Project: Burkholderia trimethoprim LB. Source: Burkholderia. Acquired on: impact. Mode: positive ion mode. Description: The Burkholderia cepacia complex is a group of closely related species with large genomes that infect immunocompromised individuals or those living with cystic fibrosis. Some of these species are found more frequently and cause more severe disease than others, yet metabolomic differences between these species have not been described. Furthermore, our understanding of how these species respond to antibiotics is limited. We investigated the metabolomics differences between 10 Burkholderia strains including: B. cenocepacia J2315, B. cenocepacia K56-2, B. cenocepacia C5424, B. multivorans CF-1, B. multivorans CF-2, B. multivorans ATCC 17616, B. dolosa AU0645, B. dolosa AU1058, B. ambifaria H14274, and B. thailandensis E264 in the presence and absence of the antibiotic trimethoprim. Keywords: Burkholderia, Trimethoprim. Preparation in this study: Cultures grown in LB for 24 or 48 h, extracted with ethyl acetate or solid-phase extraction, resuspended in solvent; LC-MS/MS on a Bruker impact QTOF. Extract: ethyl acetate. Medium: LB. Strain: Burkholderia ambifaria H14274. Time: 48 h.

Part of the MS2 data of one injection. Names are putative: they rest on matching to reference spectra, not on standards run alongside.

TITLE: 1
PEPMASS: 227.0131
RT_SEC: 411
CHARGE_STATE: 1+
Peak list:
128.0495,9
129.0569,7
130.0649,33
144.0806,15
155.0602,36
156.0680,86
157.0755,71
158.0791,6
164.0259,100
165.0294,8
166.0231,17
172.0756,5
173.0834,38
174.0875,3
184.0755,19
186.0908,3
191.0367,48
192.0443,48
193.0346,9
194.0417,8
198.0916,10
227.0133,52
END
Likely formula C10H8Cl2N2 ([M+H]+, ion C10H9Cl2N2+). Confidence 0.98.
Peak formulas, by exact mass: m/z 128.0495 C9H6N+; m/z 130.0649 C9H8N+; m/z 157.0755 C10H9N2+; m/z 164.0259 C9H7ClN+; m/z 191.0367 C10H8ClN2+; m/z 192.0443 C10H9ClN2+•; m/z 227.0133 precursor
Possible structures for C10H8Cl2N2 [M+H]+ (probability): aminopyrrolnitrin, Nc1c(Cl)cccc1-c1c[nH]cc1Cl, p=0.60; something else, p=0.40

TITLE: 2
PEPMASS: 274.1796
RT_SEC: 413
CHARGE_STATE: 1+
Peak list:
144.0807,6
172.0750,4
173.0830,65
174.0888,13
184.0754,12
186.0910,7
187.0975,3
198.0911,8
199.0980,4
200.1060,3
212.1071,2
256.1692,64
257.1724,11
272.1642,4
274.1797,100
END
Likely formula C17H23NO2 ([M+H]+, ion C17H24NO2+). Confidence 1.00.
Peak formulas, by exact mass: m/z 144.0807 C10H10N+; m/z 172.0750 C11H10NO+; m/z 173.0830 C11H11NO+•; m/z 186.0910 C12H12NO+; m/z 200.1060 C13H14NO+; m/z 256.1692 C17H22NO+; m/z 274.1797 precursor
Possible structures for C17H23NO2 [M+H]+ (probability): Cc1c(CCCCCCCO)[nH]c2ccccc2c1=O (in silico), p=0.10; Cc1c(CCCCCC(C)O)[nH]c2ccccc2c1=O (in silico), p=0.03; something else, p=0.87

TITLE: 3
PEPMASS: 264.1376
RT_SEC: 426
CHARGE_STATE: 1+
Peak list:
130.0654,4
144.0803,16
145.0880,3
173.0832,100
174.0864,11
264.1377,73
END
Best ion formula, uncertain: C18H18NO+. Confidence 0.54.
Peak formulas, by exact mass: m/z 130.0654 C9H8N+; m/z 144.0803 C10H10N+; m/z 173.0832 C11H11NO+•; m/z 264.1377 precursor
Possible structures for C18H17NO [M+H]+ (probability): 3-methyl-2-(2-phenylethyl)-1H-quinolin-4-one, Cc1c(CCc2ccccc2)[nH]c2ccccc2c1=O, p=0.30; something else, p=0.70

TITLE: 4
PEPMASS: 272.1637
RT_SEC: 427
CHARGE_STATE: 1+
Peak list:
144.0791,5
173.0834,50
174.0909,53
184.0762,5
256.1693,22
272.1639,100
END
Likely formula C17H21NO2 ([M+H]+, ion C17H22NO2+). Class: Quinolines and derivatives. Confidence 0.92.
Peak formulas, by exact mass: m/z 173.0834 C11H11NO+•; m/z 174.0909 C11H12NO+; m/z 184.0762 C12H10NO+; m/z 272.1639 precursor
Possible structures for C17H21NO2 [M+H]+ (probability): CCCCCC(=O)Cc1cc(=O)c2ccccc2n1C (in silico), p=0.10; Cc1c(CC=CCCCCO)[nH]c2ccccc2c1=O (in silico), p=0.04; CC(=O)CCCCCc1cc(=O)c2ccccc2n1C (in silico), p=0.03; something else, p=0.83

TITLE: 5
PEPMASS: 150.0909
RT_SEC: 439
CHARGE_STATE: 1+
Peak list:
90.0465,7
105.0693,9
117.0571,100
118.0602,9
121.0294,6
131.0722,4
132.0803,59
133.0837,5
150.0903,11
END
Likely formula C9H11NO ([M+H]+, ion C9H12NO+). Confidence 1.00.
Peak formulas, by exact mass: m/z 105.0693 C8H9+; m/z 117.0571 C8H7N+•; m/z 132.0803 C9H10N+; m/z 150.0903 precursor
Possible structures for C9H11NO [M+H]+ (probability): Cathinone, CC(N)C(=O)c1ccccc1, p=0.37; 2-amino-1-(4-methylphenyl)ethanone, Cc1ccc(C(=O)CN)cc1, p=0.05; 2-(methylamino)-1-phenylethanone, CNCC(=O)c1ccccc1, p=0.04; something else, p=0.54

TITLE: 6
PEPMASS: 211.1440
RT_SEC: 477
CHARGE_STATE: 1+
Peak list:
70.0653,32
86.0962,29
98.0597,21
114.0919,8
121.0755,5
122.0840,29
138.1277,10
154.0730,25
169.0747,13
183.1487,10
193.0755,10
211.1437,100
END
Level 3: C11H18N2O2 | [M+H]+ | Cyclo(proline-leucine) or isomer | CC(C)CC1NC(=O)C2CCCN2C1=O. (Organic acids and derivatives > Carboxylic acids and derivatives).
Peak formulas, by exact mass: m/z 70.0653 C4H8N+; m/z 86.0962 C5H12N+; m/z 98.0597 C5H8NO+; m/z 114.0919 C6H12NO+; m/z 138.1277 C9H16N+; m/z 154.0730 C7H10N2O2+•; m/z 183.1487 C10H19N2O+; m/z 211.1437 precursor

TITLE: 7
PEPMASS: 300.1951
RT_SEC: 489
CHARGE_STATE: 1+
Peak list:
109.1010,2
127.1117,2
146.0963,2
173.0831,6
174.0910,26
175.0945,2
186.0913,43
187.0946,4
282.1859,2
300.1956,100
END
Likely formula C19H25NO2 ([M+H]+, ion C19H26NO2+). Class: Quinolines and derivatives. Confidence 0.97.
Peak formulas, by exact mass: m/z 127.1117 C8H15O+; m/z 146.0963 C10H12N+; m/z 173.0831 C11H11NO+•; m/z 174.0910 C11H12NO+; m/z 186.0913 C12H12NO+; m/z 282.1859 C19H24NO+; m/z 300.1956 precursor
Possible structures for C19H25NO2 [M+H]+ (probability): 1-hydroxy-3-methyl-2-[(E)-non-2-enyl]quinolin-4-one, CCCCCCC=CCc1c(C)c(=O)c2ccccc2n1O, p=0.16; 1-methyl-2-(8-oxononyl)quinolin-4-one, CC(=O)CCCCCCCc1cc(=O)c2ccccc2n1C, p=0.03; CCCCCCC1OC1Cc1[nH]c2ccccc2c(=O)c1C (in silico), p=0.03; something else, p=0.78

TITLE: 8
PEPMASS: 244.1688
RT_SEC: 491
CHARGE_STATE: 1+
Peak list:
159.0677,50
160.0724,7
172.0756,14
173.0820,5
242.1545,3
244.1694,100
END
Best structure, with high confidence: HHQ, CCCCCCCc1cc(=O)c2ccccc2[nH]1 (C16H21NO, [M+H]+). Class: Quinolines and derivatives. Confidence 1.00.
Peak formulas, by exact mass: m/z 159.0677 C10H9NO+•; m/z 172.0756 C11H10NO+; m/z 244.1694 precursor
Possible structures for C16H21NO [M+H]+ (probability): HHQ, CCCCCCCc1cc(=O)c2ccccc2[nH]1, p=1.00; something else, p=0.00

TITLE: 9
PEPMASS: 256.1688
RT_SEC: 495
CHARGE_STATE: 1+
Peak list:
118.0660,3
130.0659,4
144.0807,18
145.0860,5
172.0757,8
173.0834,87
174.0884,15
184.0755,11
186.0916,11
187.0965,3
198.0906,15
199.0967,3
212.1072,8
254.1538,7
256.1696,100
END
Composition C17H22NO+; not identified further. Confidence 1.00.
Peak formulas, by exact mass: m/z 130.0659 C9H8N+; m/z 144.0807 C10H10N+; m/z 172.0757 C11H10NO+; m/z 173.0834 C11H11NO+•; m/z 184.0755 C12H10NO+; m/z 186.0916 C12H12NO+; m/z 198.0906 C13H12NO+; m/z 212.1072 C14H14NO+; m/z 256.1696 precursor

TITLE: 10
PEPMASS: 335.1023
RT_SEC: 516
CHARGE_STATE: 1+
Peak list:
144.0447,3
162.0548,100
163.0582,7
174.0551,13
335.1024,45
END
Likely formula C19H14N2O4 ([M+H]+, ion C19H15N2O4+). Confidence 0.98.
Peak formulas, by exact mass: m/z 162.0548 C9H8NO2+; m/z 174.0551 C10H8NO2+; m/z 335.1024 precursor
Possible structures for C19H14N2O4 [M+H]+ (probability): O=c1[nH]c2ccccc2c(O)c1Cc1c(O)c2ccccc2[nH]c1=O, p=0.34; something else, p=0.66

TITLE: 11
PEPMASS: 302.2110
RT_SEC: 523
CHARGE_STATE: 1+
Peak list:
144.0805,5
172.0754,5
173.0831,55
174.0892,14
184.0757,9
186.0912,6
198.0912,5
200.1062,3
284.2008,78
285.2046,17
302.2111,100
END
Likely formula C19H27NO2 ([M+H]+, ion C19H28NO2+). Confidence 0.99.
Peak formulas, by exact mass: m/z 144.0805 C10H10N+; m/z 172.0754 C11H10NO+; m/z 173.0831 C11H11NO+•; m/z 186.0912 C12H12NO+; m/z 284.2008 C19H26NO+; m/z 302.2111 precursor
Possible structures for C19H27NO2 [M+H]+ (probability): CCCCCCCCCc1c(C)c(O)c2ccccc2[n+]1[O-], p=0.26; Cc1c(CCCCCCCCCO)[nH]c2ccccc2c1=O (in silico), p=0.04; something else, p=0.70

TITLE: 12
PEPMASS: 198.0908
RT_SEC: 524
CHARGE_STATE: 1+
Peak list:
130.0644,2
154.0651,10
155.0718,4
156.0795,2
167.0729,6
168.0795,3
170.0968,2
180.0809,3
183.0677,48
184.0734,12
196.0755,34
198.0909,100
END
Composition C13H12NO+; not identified further. Confidence 1.00.
Peak formulas, by exact mass: m/z 130.0644 C9H8N+; m/z 154.0651 C11H8N+; m/z 167.0729 C12H9N+•; m/z 170.0968 C12H12N+; m/z 180.0809 C13H10N+; m/z 183.0677 C12H9NO+•; m/z 198.0909 precursor

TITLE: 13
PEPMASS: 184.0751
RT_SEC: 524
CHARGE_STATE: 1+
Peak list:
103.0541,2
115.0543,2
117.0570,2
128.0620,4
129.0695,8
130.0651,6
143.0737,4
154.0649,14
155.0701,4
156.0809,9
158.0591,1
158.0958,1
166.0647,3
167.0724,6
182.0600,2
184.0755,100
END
Composition C12H10NO+; not identified further. Confidence 1.00.
Peak formulas, by exact mass: m/z 103.0541 C8H7+; m/z 115.0543 C9H7+; m/z 117.0570 C8H7N+•; m/z 128.0620 C10H8+•; m/z 129.0695 C10H9+; m/z 130.0651 C9H8N+; m/z 143.0737 C10H9N+•; m/z 154.0649 C11H8N+; m/z 156.0809 C11H10N+; m/z 158.0591 C10H8NO+; m/z 166.0647 C12H8N+; m/z 167.0724 C12H9N+•; m/z 184.0755 precursor

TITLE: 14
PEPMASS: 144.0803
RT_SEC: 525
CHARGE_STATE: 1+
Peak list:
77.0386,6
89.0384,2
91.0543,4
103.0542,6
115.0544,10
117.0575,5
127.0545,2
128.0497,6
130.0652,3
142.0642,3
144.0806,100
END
Composition C10H10N+; not identified further. Confidence 1.00.
Peak formulas, by exact mass: m/z 77.0386 C6H5+; m/z 89.0384 C7H5+; m/z 91.0543 C7H7+; m/z 103.0542 C8H7+; m/z 115.0544 C9H7+; m/z 117.0575 C8H7N+•; m/z 127.0545 C10H7+; m/z 128.0497 C9H6N+; m/z 130.0652 C9H8N+; m/z 144.0806 precursor

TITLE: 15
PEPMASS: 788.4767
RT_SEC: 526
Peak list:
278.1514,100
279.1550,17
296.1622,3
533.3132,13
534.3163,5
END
Not annotated.

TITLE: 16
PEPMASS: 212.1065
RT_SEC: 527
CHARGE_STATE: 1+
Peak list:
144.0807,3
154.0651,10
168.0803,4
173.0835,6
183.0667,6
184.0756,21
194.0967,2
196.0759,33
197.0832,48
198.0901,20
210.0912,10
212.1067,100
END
Best formula C14H13NO as [M+H]+; not identified further.
Peak formulas, by exact mass: m/z 144.0807 C10H10N+; m/z 154.0651 C11H8N+; m/z 168.0803 C12H10N+; m/z 173.0835 C11H11NO+•; m/z 184.0756 C12H10NO+; m/z 194.0967 C14H12N+; m/z 196.0759 C13H10NO+; m/z 197.0832 C13H11NO+•; m/z 212.1067 precursor

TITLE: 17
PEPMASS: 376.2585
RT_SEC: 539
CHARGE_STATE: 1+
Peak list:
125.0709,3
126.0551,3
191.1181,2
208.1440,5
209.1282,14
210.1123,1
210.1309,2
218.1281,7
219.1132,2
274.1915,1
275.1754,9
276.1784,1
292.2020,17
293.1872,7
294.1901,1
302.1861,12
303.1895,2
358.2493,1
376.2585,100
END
Composition C21H34N3O3+; not identified further. Confidence 0.94.
Peak formulas, by exact mass: m/z 125.0709 C6H9N2O+; m/z 126.0551 C6H8NO2+; m/z 191.1181 C11H15N2O+; m/z 208.1440 C11H18N3O+; m/z 209.1282 C11H17N2O2+; m/z 210.1123 C11H16NO3+; m/z 218.1281 C12H16N3O+; m/z 219.1132 C12H15N2O2+; m/z 274.1915 C16H24N3O+; m/z 275.1754 C16H23N2O2+; m/z 292.2020 C16H26N3O2+; m/z 293.1872 C19H23N3+•; m/z 302.1861 C17H24N3O2+; m/z 376.2585 precursor

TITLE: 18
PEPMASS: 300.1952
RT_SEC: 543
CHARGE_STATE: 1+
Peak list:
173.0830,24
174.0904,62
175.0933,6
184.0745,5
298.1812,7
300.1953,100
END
Likely formula C19H25NO2 ([M+H]+, ion C19H26NO2+). Class: Quinolines and derivatives. Confidence 0.97.
Peak formulas, by exact mass: m/z 173.0830 C11H11NO+•; m/z 174.0904 C11H12NO+; m/z 300.1953 precursor
Possible structures for C19H25NO2 [M+H]+ (probability): 1-methyl-2-(2-oxononyl)quinolin-4-one, CCCCCCCC(=O)Cc1cc(=O)c2ccccc2n1C, p=0.11; 1-methyl-2-(8-oxononyl)quinolin-4-one, CC(=O)CCCCCCCc1cc(=O)c2ccccc2n1C, p=0.11; 1-hydroxy-3-methyl-2-[(E)-non-2-enyl]quinolin-4-one, CCCCCCC=CCc1c(C)c(=O)c2ccccc2n1O, p=0.10; CCCCCCC1OC1Cc1[nH]c2ccccc2c(=O)c1C (in silico), p=0.03; something else, p=0.65

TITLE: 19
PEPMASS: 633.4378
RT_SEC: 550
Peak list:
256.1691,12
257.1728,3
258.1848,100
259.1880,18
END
No confident match or formula.

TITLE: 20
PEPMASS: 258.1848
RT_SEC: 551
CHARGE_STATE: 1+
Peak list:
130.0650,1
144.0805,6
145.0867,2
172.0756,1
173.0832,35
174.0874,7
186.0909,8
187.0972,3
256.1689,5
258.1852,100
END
Composition C17H24NO+; not identified further. Confidence 1.00. Possibly an in-source product of 19.
Peak formulas, by exact mass: m/z 130.0650 C9H8N+; m/z 144.0805 C10H10N+; m/z 173.0832 C11H11NO+•; m/z 186.0909 C12H12NO+; m/z 258.1852 precursor

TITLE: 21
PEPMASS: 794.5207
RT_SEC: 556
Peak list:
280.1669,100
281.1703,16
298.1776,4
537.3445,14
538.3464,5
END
No annotation.

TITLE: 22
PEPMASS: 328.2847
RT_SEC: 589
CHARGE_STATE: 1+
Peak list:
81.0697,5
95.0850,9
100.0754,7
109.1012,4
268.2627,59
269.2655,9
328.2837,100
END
Composition C19H38NO3+; not identified further. Confidence 1.00.
Peak formulas, by exact mass: m/z 81.0697 C6H9+; m/z 95.0850 C7H11+; m/z 100.0754 C5H10NO+; m/z 109.1012 C8H13+; m/z 268.2627 C17H34NO+; m/z 328.2837 precursor

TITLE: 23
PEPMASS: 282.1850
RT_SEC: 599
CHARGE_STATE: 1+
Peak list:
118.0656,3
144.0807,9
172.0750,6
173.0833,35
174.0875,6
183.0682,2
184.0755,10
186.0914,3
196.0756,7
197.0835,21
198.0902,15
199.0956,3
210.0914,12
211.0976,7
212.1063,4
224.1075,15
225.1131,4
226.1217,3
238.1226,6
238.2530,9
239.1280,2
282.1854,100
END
Likely formula C19H23NO ([M+H]+, ion C19H24NO+). Class: Quinolines and derivatives. Confidence 0.94.
Peak formulas, by exact mass: m/z 118.0656 C8H8N+; m/z 144.0807 C10H10N+; m/z 172.0750 C11H10NO+; m/z 173.0833 C11H11NO+•; m/z 184.0755 C12H10NO+; m/z 186.0914 C12H12NO+; m/z 196.0756 C13H10NO+; m/z 197.0835 C13H11NO+•; m/z 198.0902 C13H12NO+; m/z 210.0914 C14H12NO+; m/z 212.1063 C14H14NO+; m/z 224.1075 C15H14NO+; m/z 226.1217 C15H16NO+; m/z 238.1226 C16H16NO+; m/z 282.1854 precursor
Possible structures (probability): CCCCC=CC=CCc1[nH]c2ccccc2c(=O)c1C as [M+H]+ (in silico), p=0.16; 1-hydroxy-3-methyl-2-[(E)-non-2-enyl]quinolin-4-one, CCCCCCC=CCc1c(C)c(=O)c2ccccc2n1O as [M+H-H2O]+, p=0.04; something else, p=0.80

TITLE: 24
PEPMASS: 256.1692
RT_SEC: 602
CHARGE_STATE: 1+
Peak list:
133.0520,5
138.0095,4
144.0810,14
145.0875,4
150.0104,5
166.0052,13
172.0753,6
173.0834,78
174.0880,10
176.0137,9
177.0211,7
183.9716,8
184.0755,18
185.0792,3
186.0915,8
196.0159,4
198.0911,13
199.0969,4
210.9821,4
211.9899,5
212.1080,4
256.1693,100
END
Composition C17H22NO+; not identified further. Class: Quinolines and derivatives. Confidence 1.00.
Peak formulas, by exact mass: m/z 144.0810 C10H10N+; m/z 172.0753 C11H10NO+; m/z 173.0834 C11H11NO+•; m/z 184.0755 C12H10NO+; m/z 186.0915 C12H12NO+; m/z 198.0911 C13H12NO+; m/z 256.1693 precursor

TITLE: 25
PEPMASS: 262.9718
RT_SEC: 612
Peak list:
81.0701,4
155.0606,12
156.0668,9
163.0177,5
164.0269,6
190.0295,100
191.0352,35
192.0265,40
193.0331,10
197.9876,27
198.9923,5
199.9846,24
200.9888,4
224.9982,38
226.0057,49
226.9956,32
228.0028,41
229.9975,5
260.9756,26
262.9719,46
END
No annotation.
